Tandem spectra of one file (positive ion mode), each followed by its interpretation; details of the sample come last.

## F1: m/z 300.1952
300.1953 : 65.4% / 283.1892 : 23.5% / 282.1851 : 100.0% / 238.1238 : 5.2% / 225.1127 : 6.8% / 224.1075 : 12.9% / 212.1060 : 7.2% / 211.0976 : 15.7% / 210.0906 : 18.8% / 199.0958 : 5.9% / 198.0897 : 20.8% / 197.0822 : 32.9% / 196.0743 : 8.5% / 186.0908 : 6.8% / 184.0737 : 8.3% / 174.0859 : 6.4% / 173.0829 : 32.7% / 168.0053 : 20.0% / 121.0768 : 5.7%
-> Ion C19H26NO2+, likely [M+H]+ of C19H25NO2; structure open. Retention time: 7.8 min.
Possible structures for C19H25NO2 [M+H]+ (probability): 1-hydroxy-3-methyl-2-[(E)-non-2-enyl]quinolin-4-one, CCCCCCC=CCc1c(C)c(=O)c2ccccc2n1O, p=0.30; 2-[(E)-1-hydroxynon-2-enyl]-3-methyl-1H-quinolin-4-one, CCCCCCC=CC(O)c1[nH]c2ccccc2c(=O)c1C, p=0.12; something else, p=0.58
Assigned peaks: 300.1953 precursor; 282.1851 C19H24NO+ (H2O lost); 212.1060 C14H14NO+ (C5H12O lost); 211.0976 C14H13NO+•; 198.0897 C13H12NO+; 197.0822 C13H11NO+•; 186.0908 C12H12NO+; 173.0829 C11H11NO+•

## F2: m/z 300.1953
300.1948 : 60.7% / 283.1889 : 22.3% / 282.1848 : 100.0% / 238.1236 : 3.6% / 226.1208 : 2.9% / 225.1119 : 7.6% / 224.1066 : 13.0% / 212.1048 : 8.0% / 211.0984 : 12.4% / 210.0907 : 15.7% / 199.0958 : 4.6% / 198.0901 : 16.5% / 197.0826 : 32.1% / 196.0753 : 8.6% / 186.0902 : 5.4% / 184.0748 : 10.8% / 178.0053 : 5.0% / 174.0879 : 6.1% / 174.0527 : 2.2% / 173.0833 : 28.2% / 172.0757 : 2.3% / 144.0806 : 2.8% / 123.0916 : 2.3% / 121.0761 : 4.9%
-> Ion C19H26NO2+, likely [M+H]+ of C19H25NO2; structure open. Likely class: Quinolines and derivatives. Retention time: 7.8 min.
Possible structures for C19H25NO2 [M+H]+ (probability): 1-hydroxy-3-methyl-2-[(E)-non-2-enyl]quinolin-4-one, CCCCCCC=CCc1c(C)c(=O)c2ccccc2n1O, p=0.30; 2-[(E)-1-hydroxynon-2-enyl]-3-methyl-1H-quinolin-4-one, CCCCCCC=CC(O)c1[nH]c2ccccc2c(=O)c1C, p=0.12; something else, p=0.58
Assigned peaks: 300.1948 precursor; 282.1848 C19H24NO+ (H2O lost); 211.0984 C14H13NO+•; 198.0901 C13H12NO+; 197.0826 C13H11NO+•; 186.0902 C12H12NO+; 184.0748 C12H10NO+; 173.0833 C11H11NO+•

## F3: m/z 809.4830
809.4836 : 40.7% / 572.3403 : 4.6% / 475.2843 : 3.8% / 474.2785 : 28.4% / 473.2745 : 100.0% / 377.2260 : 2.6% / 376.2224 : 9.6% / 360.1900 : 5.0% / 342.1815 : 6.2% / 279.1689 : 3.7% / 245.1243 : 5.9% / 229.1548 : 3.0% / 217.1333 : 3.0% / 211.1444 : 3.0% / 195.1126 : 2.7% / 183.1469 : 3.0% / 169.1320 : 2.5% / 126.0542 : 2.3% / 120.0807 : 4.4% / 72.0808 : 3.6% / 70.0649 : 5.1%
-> Unassigned. Retention time: 8.0 min.

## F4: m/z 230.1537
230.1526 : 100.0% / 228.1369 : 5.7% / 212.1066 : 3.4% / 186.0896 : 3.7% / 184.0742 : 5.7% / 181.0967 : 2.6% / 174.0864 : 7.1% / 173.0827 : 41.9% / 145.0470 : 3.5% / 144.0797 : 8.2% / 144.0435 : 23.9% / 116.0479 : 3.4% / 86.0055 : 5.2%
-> Ion C15H20NO+, likely [M+H]+ of C15H19NO; structure open. Retention time: 8.0 min.
Possible structures for C15H19NO [M+H]+ (probability): 3-Methyl-2-pentyl-1H-quinolin-4-one, CCCCCc1[nH]c2ccccc2c(=O)c1C, p=0.55; 2-methyl-3-pentyl-1H-quinolin-4-one, CCCCCc1c(C)[nH]c2ccccc2c1=O, p=0.12; 4-methoxy-2-pentylquinoline, CCCCCc1cc(OC)c2ccccc2n1, p=0.05; 1-Methyl-2-pentyl-4(1H)-quinolinone, CCCCCc1cc(=O)c2ccccc2n1C, p=0.04; something else, p=0.24
Assigned peaks: 230.1526 precursor; 186.0896 C12H12NO+ (C3H8 lost); 173.0827 C11H11NO+•; 144.0797 C10H10N+ (C5H10O lost); 144.0435 C9H6NO+ (C6H14 lost)

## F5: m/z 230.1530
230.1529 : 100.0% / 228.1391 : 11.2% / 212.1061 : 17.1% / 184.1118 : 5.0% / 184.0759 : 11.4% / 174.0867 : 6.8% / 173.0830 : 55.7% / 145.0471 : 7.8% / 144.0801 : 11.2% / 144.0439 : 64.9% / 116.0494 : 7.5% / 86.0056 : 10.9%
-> Ion C15H20NO+, likely [M+H]+ of C15H19NO; structure open. Retention time: 8.0 min.
Possible structures for C15H19NO [M+H]+ (probability): 3-Methyl-2-pentyl-1H-quinolin-4-one, CCCCCc1[nH]c2ccccc2c(=O)c1C, p=0.55; 2-methyl-3-pentyl-1H-quinolin-4-one, CCCCCc1c(C)[nH]c2ccccc2c1=O, p=0.12; 4-methoxy-2-pentylquinoline, CCCCCc1cc(OC)c2ccccc2n1, p=0.05; 1-Methyl-2-pentyl-4(1H)-quinolinone, CCCCCc1cc(=O)c2ccccc2n1C, p=0.04; something else, p=0.24
Assigned peaks: 230.1529 precursor; 184.1118 C13H14N+ (C2H6O lost); 173.0830 C11H11NO+•; 144.0801 C10H10N+ (C5H10O lost); 144.0439 C9H6NO+ (C6H14 lost); 116.0494 C8H6N+

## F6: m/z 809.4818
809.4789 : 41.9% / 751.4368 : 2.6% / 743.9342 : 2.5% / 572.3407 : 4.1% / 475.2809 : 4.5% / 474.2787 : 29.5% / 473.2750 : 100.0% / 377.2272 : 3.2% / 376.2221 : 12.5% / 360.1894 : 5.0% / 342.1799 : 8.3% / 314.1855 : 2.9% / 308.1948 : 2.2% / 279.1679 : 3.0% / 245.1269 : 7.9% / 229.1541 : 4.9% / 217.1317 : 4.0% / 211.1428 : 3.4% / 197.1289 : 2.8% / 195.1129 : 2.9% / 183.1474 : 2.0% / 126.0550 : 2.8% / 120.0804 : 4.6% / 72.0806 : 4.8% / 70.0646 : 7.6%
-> No annotation. Retention time: 8.0 min.

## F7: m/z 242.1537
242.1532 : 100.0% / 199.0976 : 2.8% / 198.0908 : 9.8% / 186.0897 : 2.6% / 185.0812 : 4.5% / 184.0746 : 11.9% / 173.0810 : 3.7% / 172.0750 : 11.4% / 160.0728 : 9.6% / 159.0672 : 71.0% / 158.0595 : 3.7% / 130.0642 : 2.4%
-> The ion is C16H20NO+. Retention time: 8.1 min.
Assigned peaks: 242.1532 precursor; 198.0908 C13H12NO+ (C3H8 lost); 184.0746 C12H10NO+ (C4H10 lost); 172.0750 C11H10NO+ (C5H10 lost); 159.0672 C10H9NO+•; 158.0595 C10H8NO+ (C6H12 lost)

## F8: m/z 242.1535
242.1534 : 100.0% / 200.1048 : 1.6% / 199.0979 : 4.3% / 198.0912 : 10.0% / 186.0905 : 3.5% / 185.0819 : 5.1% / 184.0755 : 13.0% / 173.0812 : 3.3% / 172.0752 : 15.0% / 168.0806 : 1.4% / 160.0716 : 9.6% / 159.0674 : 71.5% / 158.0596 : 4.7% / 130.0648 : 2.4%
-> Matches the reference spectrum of 2-(hept-2-en-1-yl)quinolin-4(1H)-one. Formula C16H19NO, ion [M+H]+, structure CCCCC=CCc1cc(=O)c2ccccc2[nH]1. Retention time: 8.1 min.
Assigned peaks: 242.1534 precursor; 198.0912 C13H12NO+ (C3H8 lost); 186.0905 C12H12NO+ from *C=CCc1cc(=O)c2ccccc2[nH]1; 184.0755 C12H10NO+ from *C=CCc1cc(=O)c2ccccc2[nH]1; 172.0752 C11H10NO+ (C5H10 lost); 159.0674 C10H9NO+•; 158.0596 C10H8NO+ from *Cc1cc(=O)c2ccccc2[nH]1; 130.0648 C9H8N+

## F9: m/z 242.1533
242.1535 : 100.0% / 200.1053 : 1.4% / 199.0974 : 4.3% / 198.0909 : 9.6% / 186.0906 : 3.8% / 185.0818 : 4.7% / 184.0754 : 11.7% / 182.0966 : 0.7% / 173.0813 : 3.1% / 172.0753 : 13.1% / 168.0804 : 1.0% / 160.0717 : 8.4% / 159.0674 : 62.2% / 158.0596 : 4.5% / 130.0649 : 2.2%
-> Level 2: 2-(hept-2-en-1-yl)quinolin-4(1H)-one | C16H19NO | [M+H]+ | c1cccc2c(=O)cc(CC=CCCCC)[nH]c12. Retention time: 8.2 min.
Assigned peaks: 242.1535 precursor; 200.1053 C13H14NO+ (C3H6 lost); 198.0909 C13H12NO+ (C3H8 lost); 186.0906 C12H12NO+ from *C=CCc1cc(=O)c2ccccc2[nH]1; 184.0754 C12H10NO+ from *C=CCc1cc(=O)c2ccccc2[nH]1; 172.0753 C11H10NO+ (C5H10 lost); 159.0674 C10H9NO+•; 158.0596 C10H8NO+ from *Cc1cc(=O)c2ccccc2[nH]1; 130.0649 C9H8N+

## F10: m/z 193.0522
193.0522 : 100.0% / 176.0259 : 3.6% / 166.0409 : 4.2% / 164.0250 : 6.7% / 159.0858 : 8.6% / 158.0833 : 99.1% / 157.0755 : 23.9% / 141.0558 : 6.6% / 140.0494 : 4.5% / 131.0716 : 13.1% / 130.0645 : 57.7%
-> Ion C10H10ClN2+, likely [M+H]+ of C10H9ClN2; structure open. Retention time: 8.2 min.
Assigned peaks: 193.0522 precursor; 166.0409 C9H9ClN+ (HCN lost); 164.0250 C9H7ClN+ (CH3N lost); 158.0833 C10H10N2+•; 157.0755 C10H9N2+ (HCl lost); 131.0716 C9H9N+•; 130.0645 C9H8N+ (CH2ClN lost)

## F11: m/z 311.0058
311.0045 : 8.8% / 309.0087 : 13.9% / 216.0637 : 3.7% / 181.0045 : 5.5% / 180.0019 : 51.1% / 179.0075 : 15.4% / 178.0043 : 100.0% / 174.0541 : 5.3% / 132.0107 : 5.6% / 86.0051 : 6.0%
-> Not annotated. Retention time: 8.3 min.

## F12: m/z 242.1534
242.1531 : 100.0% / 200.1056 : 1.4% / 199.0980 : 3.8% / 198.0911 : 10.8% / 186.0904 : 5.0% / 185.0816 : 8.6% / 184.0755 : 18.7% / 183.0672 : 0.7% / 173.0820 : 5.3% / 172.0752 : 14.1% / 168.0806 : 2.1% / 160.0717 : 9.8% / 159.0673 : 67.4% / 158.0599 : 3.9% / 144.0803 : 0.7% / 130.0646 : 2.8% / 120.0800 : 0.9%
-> [M+H]+ of 2-(hept-2-en-1-yl)quinolin-4(1H)-one (C16H19NO); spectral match. CCCCC=CCc1cc(=O)c2ccccc2[nH]1. Retention time: 8.6 min.
Assigned peaks: 242.1531 precursor; 200.1056 C13H14NO+ (C3H6 lost); 198.0911 C13H12NO+ (C3H8 lost); 186.0904 C12H12NO+ from *C=CCc1cc(=O)c2ccccc2[nH]1; 184.0755 C12H10NO+ from *C=CCc1cc(=O)c2ccccc2[nH]1; 172.0752 C11H10NO+ (C5H10 lost); 159.0673 C10H9NO+•; 158.0599 C10H8NO+ from *Cc1cc(=O)c2ccccc2[nH]1; 144.0803 C10H10N+ (C6H10O lost); 130.0646 C9H8N+

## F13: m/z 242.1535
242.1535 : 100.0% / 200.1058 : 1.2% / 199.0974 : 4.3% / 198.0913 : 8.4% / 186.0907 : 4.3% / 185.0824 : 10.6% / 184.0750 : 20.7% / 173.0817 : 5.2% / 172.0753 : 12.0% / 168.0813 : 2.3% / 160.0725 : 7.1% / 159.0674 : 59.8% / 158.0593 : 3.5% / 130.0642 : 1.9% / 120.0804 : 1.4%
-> Level 2: 2-(hept-2-en-1-yl)quinolin-4(1H)-one | C16H19NO | [M+H]+ | CCCCC=CCc1cc(=O)c2ccccc2[nH]1. Retention time: 8.7 min.
Assigned peaks: 242.1535 precursor; 200.1058 C13H14NO+ (C3H6 lost); 198.0913 C13H12NO+ (C3H8 lost); 186.0907 C12H12NO+ from *C=CCc1cc(=O)c2ccccc2[nH]1; 185.0824 C12H11NO+•; 184.0750 C12H10NO+ from *C=CCc1cc(=O)c2ccccc2[nH]1; 172.0753 C11H10NO+ (C5H10 lost); 159.0674 C10H9NO+•; 158.0593 C10H8NO+ from *Cc1cc(=O)c2ccccc2[nH]1; 130.0642 C9H8N+

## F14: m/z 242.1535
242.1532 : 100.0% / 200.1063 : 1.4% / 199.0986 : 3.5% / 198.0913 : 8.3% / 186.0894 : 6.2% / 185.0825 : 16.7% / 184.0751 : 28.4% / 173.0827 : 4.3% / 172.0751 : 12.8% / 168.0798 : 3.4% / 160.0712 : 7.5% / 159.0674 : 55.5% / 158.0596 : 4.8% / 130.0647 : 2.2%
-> Level 2: 2-(hept-2-en-1-yl)quinolin-4(1H)-one | C16H19NO | [M+H]+ | CCCCC=CCc1cc(=O)c2ccccc2[nH]1. Retention time: 8.7 min.
Assigned peaks: 242.1532 precursor; 200.1063 C13H14NO+ (C3H6 lost); 198.0913 C13H12NO+ (C3H8 lost); 185.0825 C12H11NO+•; 184.0751 C12H10NO+ from *C=CCc1cc(=O)c2ccccc2[nH]1; 172.0751 C11H10NO+ (C5H10 lost); 159.0674 C10H9NO+•; 158.0596 C10H8NO+ from *Cc1cc(=O)c2ccccc2[nH]1; 130.0647 C9H8N+

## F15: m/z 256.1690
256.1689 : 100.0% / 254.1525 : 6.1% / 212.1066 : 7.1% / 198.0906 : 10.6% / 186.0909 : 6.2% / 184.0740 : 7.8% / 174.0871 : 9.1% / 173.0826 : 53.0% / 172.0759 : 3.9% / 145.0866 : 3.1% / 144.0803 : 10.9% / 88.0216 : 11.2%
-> The ion is C17H22NO+. Likely class: Quinolines and derivatives. Retention time: 8.8 min.
Assigned peaks: 256.1689 precursor; 212.1066 C14H14NO+ (C3H8 lost); 198.0906 C13H12NO+ (C4H10 lost); 186.0909 C12H12NO+ (C5H10 lost); 184.0740 C12H10NO+ (C5H12 lost); 173.0826 C11H11NO+•; 172.0759 C11H10NO+ (C6H12 lost); 144.0803 C10H10N+

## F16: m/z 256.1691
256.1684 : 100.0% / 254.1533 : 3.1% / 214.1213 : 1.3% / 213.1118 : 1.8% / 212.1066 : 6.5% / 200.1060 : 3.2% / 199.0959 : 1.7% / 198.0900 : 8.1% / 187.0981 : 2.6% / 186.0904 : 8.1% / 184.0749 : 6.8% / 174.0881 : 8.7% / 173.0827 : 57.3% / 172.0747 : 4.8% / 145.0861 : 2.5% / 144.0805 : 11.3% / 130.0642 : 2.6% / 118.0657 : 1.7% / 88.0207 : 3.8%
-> The ion is C17H22NO+. Retention time: 8.8 min.
Assigned peaks: 256.1684 precursor; 212.1066 C14H14NO+ (C3H8 lost); 200.1060 C13H14NO+ (C4H8 lost); 198.0900 C13H12NO+ (C4H10 lost); 186.0904 C12H12NO+ (C5H10 lost); 184.0749 C12H10NO+ (C5H12 lost); 173.0827 C11H11NO+•; 172.0747 C11H10NO+ (C6H12 lost); 144.0805 C10H10N+; 130.0642 C9H8N+

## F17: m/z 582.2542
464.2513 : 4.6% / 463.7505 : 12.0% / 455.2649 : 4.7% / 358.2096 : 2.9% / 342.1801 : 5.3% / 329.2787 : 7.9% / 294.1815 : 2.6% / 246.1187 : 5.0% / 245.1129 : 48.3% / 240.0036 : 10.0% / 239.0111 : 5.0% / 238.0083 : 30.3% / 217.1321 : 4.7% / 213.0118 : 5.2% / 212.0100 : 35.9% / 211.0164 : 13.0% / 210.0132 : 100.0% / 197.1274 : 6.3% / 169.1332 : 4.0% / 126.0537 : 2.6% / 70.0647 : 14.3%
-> No annotation. Retention time: 8.8 min.

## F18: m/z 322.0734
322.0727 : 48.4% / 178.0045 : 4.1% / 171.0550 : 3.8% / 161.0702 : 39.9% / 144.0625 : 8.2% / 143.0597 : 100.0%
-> Ion C18H13ClN3O+, likely [M+H]+ of C18H12ClN3O; structure open. Retention time: 8.8 min.
Assigned peaks: 322.0727 precursor; 178.0045 C9H5ClNO+; 161.0702 C9H9N2O+; 143.0597 C9H7N2+

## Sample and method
Sample origin: Burkholderia
Instrument: impact
Preparation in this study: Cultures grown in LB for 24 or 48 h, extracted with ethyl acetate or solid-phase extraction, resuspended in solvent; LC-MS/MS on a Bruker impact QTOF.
Time: 48 h
Medium: LB
Extract: solid-phase extraction
Study: Burkholderia trimethoprim LB
Repository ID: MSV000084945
